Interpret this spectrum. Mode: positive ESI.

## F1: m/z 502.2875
++++ over 60%	272.124 [C11H18N3O5+], 143.081 [C6H11N2O2+]
++ 5 to 25%	102.055 [C4H8NO2+], 371.193 [C16H27N4O6+], 132.102 [C6H14NO2+], 343.198 [C15H27N4O5+], 231.170 [C11H23N2O3+], 127.039 [C6H7O3+], 115.087 [C5H11N2O+], 229.118 [C10H17N2O4+]
Annotation: Ion C22H40N5O8+, likely [M+H]+ of C22H39N5O8; structure open. Confidence 0.97. Retention time: 3.8 min.

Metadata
Source: Rumex scutatus
MS platform: Orbitrap Fusion
Sample: setting: botanical garden, adult live plants; material: leaf
Study: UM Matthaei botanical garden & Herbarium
